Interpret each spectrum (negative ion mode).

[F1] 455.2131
59.014,56% (C2H3O2-)
71.014,22% (C3H3O2-)
73.029,15% (C3H5O2-)
83.014,8% (C4H3O2-)
85.030,15% (C4H5O2-)
89.024,3%
99.009,4% (C4H3O3-)
101.024,36% (C4H5O3-)
113.024,12% (C5H5O3-)
119.050,6% (C8H7O-)
125.025,8% (C6H5O3-)
161.046,10% (C6H9O5-)
163.040,7% (C9H7O3-)
169.014,3%
249.134,58% (C11H21O6-)
395.192,100% (C17H31O10-)
396.195,6%
Interpretation: Ion formula C19H35O12-; adduct and structure open. Class: Fatty Acyls. CE 27.5.

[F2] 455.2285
59.014,73% (C2H3O2-)
71.014,18% (C3H3O2-)
73.029,23% (C3H5O2-)
83.014,5% (C4H3O2-)
85.029,7% (C4H5O2-)
89.024,6% (C3H5O3-)
101.024,17% (C4H5O3-)
113.024,7% (C5H5O3-)
149.061,8% (C9H9O2-)
161.046,5% (C6H9O5-)
205.160,7% (C14H21O-)
233.154,7% (C15H21O2-)
249.149,7% (C15H21O3-)
251.165,100% (C15H23O3-)
252.168,5%
395.207,8% (C21H31O7-)
413.218,15% (C21H33O8-)
455.228,53% (C23H35O9- precursor)
Interpretation: Ion C23H35O9-, likely [M-H]- of C23H36O9; structure open. CE 27.5.

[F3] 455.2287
59.014,54% (C2H3O2-)
71.014,18% (C3H3O2-)
73.029,7% (C3H5O2-)
83.014,6% (C4H3O2-)
85.029,12% (C4H5O2-)
101.025,12% (C4H5O3-)
113.025,7% (C5H5O3-)
124.017,6%
125.025,5% (C6H5O3-)
251.165,100% (C15H23O3-)
252.168,5%
293.176,22% (C17H25O4-)
321.171,6% (C18H25O5-)
395.207,83% (C21H31O7-)
396.210,6%
413.218,94% (C21H33O8-)
414.221,7%
455.229,23% (C23H35O9- precursor)
Interpretation: Ion formula C23H35O9-; adduct and structure open. CE 27.5.

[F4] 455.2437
78.959,2%
109.029,3% (C6H5O2-)
110.037,2%
123.009,5%
123.045,8% (C7H7O2-)
124.016,4%
125.024,3% (C6H5O3-)
137.024,41% (C7H5O3-)
138.032,6% (C7H6O3-•)
151.040,19% (C8H7O3-)
179.035,15% (C9H7O4-)
207.102,4% (C12H15O3-)
275.165,5% (C17H23O3-)
383.222,3% (C24H31O4-)
423.216,9%
427.248,4% (C26H35O5-)
437.179,3%
455.242,100% (C27H35O6- precursor)
Interpretation: Ion C27H35O6-, likely [M-H]- of C27H36O6; structure open. CE 27.5.

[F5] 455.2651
95.050,63% (C6H7O-)
139.077,41% (C8H11O2-)
141.092,4%
211.061,100% (C10H11O5-)
281.176,5% (C16H25O4-)
379.248,5% (C22H35O5-)
455.265,10% (C24H39O8- precursor)
Interpretation: Ion C24H39O8-, likely [M-H]- of C24H40O8; structure open. CE 27.5.

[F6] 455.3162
55.019,2% (C3H3O-)
95.050,1% (C6H7O-)
105.071,1% (C8H9-)
136.053,7% (C8H8O2-•)
137.061,1% (C8H9O2-)
149.061,14% (C9H9O2-)
163.077,2% (C10H11O2-)
177.092,1% (C11H13O2-)
191.107,2% (C12H15O2-)
205.123,1% (C13H17O2-)
219.139,1% (C14H19O2-)
233.155,1% (C15H21O2-)
247.134,1% (C15H19O3-)
247.171,1% (C16H23O2-)
303.232,1% (C20H31O2-)
371.295,1% (C25H39O2-)
411.326,7% (C28H43O2-)
455.316,100% (C29H43O4- precursor)
Interpretation: Ion formula C29H43O4-; adduct and structure open. Class: Phenols. CE 27.5.

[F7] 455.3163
55.019,2% (C3H3O-)
81.035,1% (C5H5O-)
95.050,1% (C6H7O-)
122.037,2% (C7H6O2-•)
135.045,1% (C8H7O2-)
136.053,1%
149.061,2% (C9H9O2-)
343.264,1% (C23H35O2-)
369.316,1% (C26H41O-)
371.297,1%
385.311,5% (C26H41O2-)
395.295,1% (C27H39O2-)
399.289,1%
409.311,1% (C28H41O2-)
411.327,14% (C28H43O2-)
412.330,1%
413.306,4% (C27H41O3-)
455.316,100% (C29H43O4- precursor)
Interpretation: Ion formula C29H43O4-; adduct and structure open. Class: Phenols. CE 27.5.

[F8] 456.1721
59.014,3%
61.988,100%
125.024,8% (C6H5O3-)
169.014,6% (C7H5O5-)
Interpretation: Precursor ion composition C17H30NO13-; no structure assigned. CE 27.5.

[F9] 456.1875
59.014,100% (C2H3O2-)
61.988,12%
71.014,10% (C3H3O2-)
89.024,5% (C3H5O3-)
101.025,7% (C4H5O3-)
113.025,5% (C5H5O3-)
125.025,6% (C6H5O3-)
137.024,4%
161.046,7% (C6H9O5-)
169.015,5% (C7H5O5-)
193.087,23% (C11H13O3-)
194.095,9%
208.110,10%
209.118,39% (C12H17O3-)
397.222,11%
Interpretation: Precursor ion composition C21H30NO10-; no structure assigned. CE 27.5.

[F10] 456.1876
59.014,100% (C2H3O2-)
60.017,3%
61.988,100%
71.014,8% (C3H3O2-)
89.024,6% (C3H5O3-)
101.024,6% (C4H5O3-)
113.024,7% (C5H5O3-)
122.037,15% (C7H6O2-•)
125.024,16% (C6H5O3-)
137.061,21% (C8H9O2-)
161.045,4%
169.014,6% (C7H5O5-)
209.118,23% (C12H17O3-)
295.063,3%
397.221,5%
412.157,4%
413.215,3%
Interpretation: Tentative composition C21H30NO10-. CE 27.5.

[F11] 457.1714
59.014,100% (C2H3O2-)
71.014,16% (C3H3O2-)
73.029,5% (C3H5O2-)
85.029,6% (C4H5O2-)
89.024,7% (C3H5O3-)
101.024,13% (C4H5O3-)
113.024,5% (C5H5O3-)
125.024,5% (C6H5O3-)
137.025,3%
161.046,7% (C6H9O5-)
169.014,5% (C7H5O5-)
176.084,7%
191.108,14% (C12H15O2-)
209.118,32% (C12H17O3-)
353.160,24% (C18H25O7-)
371.170,34% (C18H27O8-)
397.223,6%
413.182,18% (C20H29O9-)
Interpretation: Ion C21H29O11-, likely [M-H]- of C21H30O11; structure open. CE 27.5.

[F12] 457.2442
59.014,100% (C2H3O2-)
71.014,10% (C3H3O2-)
85.030,4% (C4H5O2-)
89.024,3% (C3H5O3-)
101.024,7% (C4H5O3-)
113.024,5% (C5H5O3-)
125.024,4%
161.046,8% (C6H9O5-)
397.223,11% (C21H33O7-)
Interpretation: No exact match. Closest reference: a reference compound, CC1=CC2C(CC1OC1OC(CO)C(O)C(O)C1O)C(C)CC(=O)C2C(C)C ([M+HCOO]- 443.2287), shifted by +14.0157 (+CH2). Likely C22H36O7, observed as [M+HCOO]-. Reads as one more CH2 (methylated form or homolog). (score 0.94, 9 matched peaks). CE 27.5.

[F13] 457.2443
59.014,100% (C2H3O2-)
71.014,8% (C3H3O2-)
85.029,4% (C4H5O2-)
101.024,7% (C4H5O3-)
113.024,4% (C5H5O3-)
161.046,8% (C6H9O5-)
397.223,26% (C21H33O7-)
Interpretation: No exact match. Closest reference: a known compound, CC1=CC2C(CC1OC1OC(CO)C(O)C(O)C1O)C(C)CC(=O)C2C(C)C ([M+HCOO]- 443.2287), shifted by +14.0157 (+CH2). Ion C23H37O9-, neutral C22H36O7. Probably one more CH2 (methylated form or homolog); the site is not known. CE 27.5.

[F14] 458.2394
59.014,100% (C2H3O2-)
61.988,69%
67.936,4%
71.014,10% (C3H3O2-)
73.029,9% (C3H5O2-)
85.030,6% (C4H5O2-)
89.109,5%
101.025,11% (C4H5O3-)
113.025,8% (C5H5O3-)
125.024,14% (C6H5O3-)
137.025,9% (C7H5O3-)
141.980,5%
161.045,18% (C6H9O5-)
169.014,7% (C7H5O5-)
223.178,5%
415.233,39% (C21H35O8-)
458.243,27% (C22H36NO9- precursor)
Interpretation: Tentative composition C22H36NO9-. CE 27.5.

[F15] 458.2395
59.014,100% (C2H3O2-)
60.017,4%
61.988,15%
71.014,14% (C3H3O2-)
73.029,6% (C3H5O2-)
85.030,6% (C4H5O2-)
89.025,7% (C3H5O3-)
101.024,14% (C4H5O3-)
113.024,8% (C5H5O3-)
119.035,3%
125.025,4%
161.046,12% (C6H9O5-)
169.014,6% (C7H5O5-)
398.225,4%
413.218,3%
415.234,32% (C21H35O8-)
416.236,3%
Interpretation: Tentative composition C22H36NO9-. CE 27.5.

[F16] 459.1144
125.025,7% (C6H5O3-)
161.024,5% (C9H5O3-)
164.012,6%
166.027,6%
190.027,9% (C10H6O4-•)
192.006,91%
193.014,33% (C9H5O5-)
194.022,23% (C9H6O5-•)
205.014,6%
206.022,6%
207.030,39% (C10H7O5-)
221.009,5%
222.017,14% (C10H6O6-•)
234.017,26% (C11H6O6-•)
237.040,8% (C11H9O6-)
249.040,19% (C12H9O6-)
444.091,7%
459.114,100% (C19H23O13- precursor)
Interpretation: Ion C19H23O13-, likely [M-H]- of C19H24O13; structure open. CE 27.5.
Ranked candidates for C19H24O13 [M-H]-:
- COc1c(O)cc2c(c1O)C1OC(COC3OCC(O)C(O)C3O)C(O)C(O)C1OC2=O 0.42
- COc1c(O)cc2c(c1O)C1OC(COC3OCC(O)(CO)C3O)C(O)C(O)C1OC2=O (in silico) 0.04
- something else 0.54

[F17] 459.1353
73.029,42% (C3H5O2-)
99.009,5% (C4H3O3-)
116.929,7%
117.019,100% (C4H5O4-)
Interpretation: Tentative composition C16H27O15-. CE 27.5.

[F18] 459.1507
59.014,100% (C2H3O2-)
61.988,4%
207.139,6% (C13H19O2-)
281.140,5% (C15H21O5-)
282.147,5%
Interpretation: Formula C20H28O12 ([M-H]-), rings plus double bonds: 7. No structure assigned. CE 27.5.

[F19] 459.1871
59.014,100% (C2H3O2-)
60.993,10% (CHO3-)
61.988,5%
71.014,5% (C3H3O2-)
73.029,3%
85.029,3%
87.009,3%
88.988,68% (C2HO4-)
89.024,40% (C3H5O3-)
101.024,5% (C4H5O3-)
125.024,8% (C6H5O3-)
161.024,4% (C9H5O3-)
399.239,5%
Interpretation: Ion formula C21H31O11-; adduct and structure open. CE 27.5.

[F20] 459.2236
59.014,11% (C2H3O2-)
61.988,5%
71.014,4%
125.024,6% (C6H5O3-)
161.045,3%
237.150,100% (C14H21O3-)
238.153,5%
Interpretation: The ion is best explained as C22H35O10-. CE 27.5.

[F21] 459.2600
59.014,100% (C2H3O2-)
71.014,8% (C3H3O2-)
73.029,4% (C3H5O2-)
85.030,4%
101.024,5% (C4H5O3-)
113.025,6% (C5H5O3-)
161.046,4%
399.240,8% (C21H35O7-)
Interpretation: Ion C23H39O9-, likely [M-H]- of C23H40O9; structure open. CE 27.5.

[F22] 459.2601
59.014,100% (C2H3O2-)
61.988,11%
71.014,5% (C3H3O2-)
89.024,5% (C3H5O3-)
101.024,5% (C4H5O3-)
161.045,4% (C6H9O5-)
399.238,10% (C21H35O7-)
Interpretation: Ion formula C23H39O9-; adduct and structure open. CE 27.5.

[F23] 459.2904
107.050,29% (C7H7O-)
116.928,3%
163.113,100% (C11H15O-)
283.170,19% (C19H23O2-)
295.171,12% (C20H23O2-)
459.290,94% (C31H39O3- precursor)
Interpretation: Ion C31H39O3-, likely [M-H]- of C31H40O3; structure open. Class: Benzene and substituted derivatives. CE 27.5.
Ranked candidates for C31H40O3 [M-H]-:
- Cc1cc(Cc2cc(C)cc(C(C)(C)C)c2O)c(O)c(Cc2cc(C)cc(C(C)(C)C)c2O)c1 0.48
- CCCCc1cc(C)cc(Cc2cc(C)cc(Cc3cc(C)cc(CCCC)c3O)c2O)c1O 0.05
- something else 0.47

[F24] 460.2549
59.014,100% (C2H3O2-)
61.988,33%
71.014,58% (C3H3O2-)
73.029,19% (C3H5O2-)
85.029,21% (C4H5O2-)
89.024,44% (C3H5O3-)
101.024,52% (C4H5O3-)
113.024,28% (C5H5O3-)
119.035,21% (C4H7O4-)
124.017,8%
161.045,35% (C6H9O5-)
179.056,18% (C6H11O6-)
207.102,17% (C12H15O3-)
225.113,13% (C12H17O4-)
301.145,16%
400.241,9%
417.250,100% (C21H37O8-)
418.251,9%
Interpretation: Ion formula C22H38NO9-; adduct and structure open. CE 27.5.

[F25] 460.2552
59.014,48% (C2H3O2-)
61.988,15%
71.014,26% (C3H3O2-)
73.030,14% (C3H5O2-)
83.014,9% (C4H3O2-)
101.025,25% (C4H5O3-)
113.024,11% (C5H5O3-)
125.025,11% (C6H5O3-)
161.045,13% (C6H9O5-)
207.103,16% (C12H15O3-)
243.030,25% (C13H7O5-)
271.025,29%
285.041,16%
299.019,9%
314.043,30%
315.052,18%
417.250,100% (C21H37O8-)
460.249,9%
Interpretation: Ion formula C22H38NO9-; adduct and structure open. CE 27.5.

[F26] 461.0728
59.014,28% (C2H3O2-)
61.988,12%
71.014,7% (C3H3O2-)
107.014,10%
121.029,6% (C7H5O2-)
125.024,22% (C6H5O3-)
149.025,7% (C8H5O3-)
151.004,39%
161.024,11% (C9H5O3-)
177.019,36% (C9H5O4-)
178.999,38%
205.014,16%
207.103,18%
225.113,19%
311.021,6%
329.030,10% (C16H9O8-)
357.025,77% (C17H9O9-)
461.072,100% (C21H17O12- precursor)
Interpretation: Ion formula C21H17O12-; adduct and structure open. CE 27.5.

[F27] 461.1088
103.055,8% (C8H7-)
147.045,11% (C9H7O2-)
162.032,3%
163.040,4% (C9H7O3-)
191.035,100% (C10H7O4-)
461.109,5% (C22H21O11- precursor)
Interpretation: Ion C22H21O11-, likely [M-H]- of C22H22O11; structure open. CE 27.5.

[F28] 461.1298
59.014,15% (C2H3O2-)
71.014,5% (C3H3O2-)
73.029,11% (C3H5O2-)
85.030,3%
87.009,4% (C3H3O3-)
89.024,3%
101.024,5% (C4H5O3-)
108.022,3%
109.029,46% (C6H5O2-)
115.040,4%
131.035,5% (C5H7O4-)
143.035,4%
152.012,5%
153.019,100% (C7H5O4-)
167.035,4% (C8H7O4-)
195.030,13% (C9H7O5-)
461.130,75% (C19H25O13- precursor)
Interpretation: Ion C19H25O13-, likely [M-H]- of C19H26O13; structure open. CE 27.5.

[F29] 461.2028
59.014,44% (C2H3O2-)
71.014,8% (C3H3O2-)
73.029,6% (C3H5O2-)
85.029,3%
101.024,6% (C4H5O3-)
113.025,4%
125.024,3%
151.077,5% (C9H11O2-)
161.045,5% (C6H9O5-)
239.129,100% (C13H19O4-)
240.131,4%
271.024,4%
329.160,3%
Interpretation: Ion formula C21H33O11-; adduct and structure open. CE 27.5.

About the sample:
Organism listed for the study: Ardisia japonica
Acquired on: Q Exactive
Title: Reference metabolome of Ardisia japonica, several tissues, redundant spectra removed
